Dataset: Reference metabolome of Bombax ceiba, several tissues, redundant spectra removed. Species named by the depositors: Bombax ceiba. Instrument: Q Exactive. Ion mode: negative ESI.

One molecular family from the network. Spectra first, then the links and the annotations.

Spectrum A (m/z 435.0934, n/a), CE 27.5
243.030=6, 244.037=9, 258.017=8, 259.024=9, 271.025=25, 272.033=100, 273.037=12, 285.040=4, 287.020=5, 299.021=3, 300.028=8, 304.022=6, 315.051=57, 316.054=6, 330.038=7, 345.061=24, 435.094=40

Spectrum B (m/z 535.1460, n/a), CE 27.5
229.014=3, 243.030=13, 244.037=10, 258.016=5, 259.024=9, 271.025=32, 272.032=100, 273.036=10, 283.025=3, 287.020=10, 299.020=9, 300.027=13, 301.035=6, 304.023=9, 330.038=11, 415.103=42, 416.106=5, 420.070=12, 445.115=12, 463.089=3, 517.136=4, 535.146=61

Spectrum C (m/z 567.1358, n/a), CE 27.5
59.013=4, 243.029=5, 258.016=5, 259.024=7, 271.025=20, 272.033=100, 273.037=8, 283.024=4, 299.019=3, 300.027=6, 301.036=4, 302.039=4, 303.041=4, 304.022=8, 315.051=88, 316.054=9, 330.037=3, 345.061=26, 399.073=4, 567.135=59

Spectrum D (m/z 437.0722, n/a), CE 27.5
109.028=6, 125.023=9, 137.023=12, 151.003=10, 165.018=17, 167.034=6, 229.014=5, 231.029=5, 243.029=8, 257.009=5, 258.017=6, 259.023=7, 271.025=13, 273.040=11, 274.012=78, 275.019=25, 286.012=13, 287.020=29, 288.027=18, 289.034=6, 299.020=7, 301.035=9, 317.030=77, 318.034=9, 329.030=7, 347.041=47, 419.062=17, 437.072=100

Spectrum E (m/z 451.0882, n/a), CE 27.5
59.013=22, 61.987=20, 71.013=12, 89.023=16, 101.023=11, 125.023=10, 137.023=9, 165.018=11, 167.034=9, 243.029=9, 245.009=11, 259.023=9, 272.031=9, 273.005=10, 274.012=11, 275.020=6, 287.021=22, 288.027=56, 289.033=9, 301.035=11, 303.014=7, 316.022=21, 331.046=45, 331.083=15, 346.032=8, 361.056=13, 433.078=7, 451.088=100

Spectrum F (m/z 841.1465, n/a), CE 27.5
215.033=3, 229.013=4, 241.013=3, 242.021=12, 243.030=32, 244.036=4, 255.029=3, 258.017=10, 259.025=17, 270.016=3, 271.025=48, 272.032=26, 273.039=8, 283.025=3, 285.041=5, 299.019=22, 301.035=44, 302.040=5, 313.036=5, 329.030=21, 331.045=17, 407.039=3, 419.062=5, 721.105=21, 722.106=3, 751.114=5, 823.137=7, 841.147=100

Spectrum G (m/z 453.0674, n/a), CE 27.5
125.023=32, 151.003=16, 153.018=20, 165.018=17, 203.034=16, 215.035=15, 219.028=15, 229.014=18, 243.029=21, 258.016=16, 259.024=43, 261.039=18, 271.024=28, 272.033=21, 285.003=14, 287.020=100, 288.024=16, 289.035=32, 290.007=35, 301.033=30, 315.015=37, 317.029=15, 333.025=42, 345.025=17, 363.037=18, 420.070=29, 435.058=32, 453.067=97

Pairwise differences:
A to B: +100.053, +C5H8O2
A to C: +132.042, +C5H8O4
A to D: +1.979, +O -CH2
A to E: +15.995, +O
B to F: +306.000, +C13H6O9
D to G: +15.995, +O

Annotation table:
A: Neutral formula C20H20O11 ([M-H]-); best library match Irisxanthone, SMILES COc1c(O)ccc2c(=O)c3c(O)c(C4OC(CO)C(O)C(O)C4O)c(O)cc3oc12. Alternative with the same formula: 7-O-Methylmangiferin (COc1cc2c(=O)c3c(O)c(C4OC(CO)C(O)C(O)C4O)c(O)cc3oc2cc1O). (Organoheterocyclic compounds > Benzopyrans)
B: Ion C25H27O13-, likely [M-H]- of C25H28O13; structure open. Class: Benzopyrans.
C: [M-H]- of Polygalaxanthone III (C25H28O15); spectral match. C1OC(OCC2OC(c3c(O)cc4oc5cc(O)c(OC)cc5c(=O)c4c3O)C(O)C(O)C2O)C(O)C1(O)CO A positional isomer or stereoisomer could give the same spectrum. Belongs to Benzopyrans.
D: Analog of Isomangiferin (O=c1c2cc(O)c(O)cc2oc2c(C3OC(CO)C(O)C(O)C3O)c(O)cc(O)c12); mass difference +15.9949, +O. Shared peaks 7, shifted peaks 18. That gives C19H18O12 ([M-H]-). Reads as an extra oxygen (hydroxylated or oxidized form). The scaffold is a hypothesis.
E: Ion formula C20H19O12-; adduct and structure open.
F: Fragments: 823.137 C38H31O21-, 721.105 C34H25O18-, 329.030 C16H9O8-, 301.035 C15H9O7-, 259.025 C13H7O6-, 243.030 C13H7O5-. Ion C38H33O22-, likely [M-H]- of C38H34O22; structure open. Class: Benzopyrans. (p = 0.95)
G: Ion C19H17O13-, likely [M-H]- of C19H18O13; structure open.
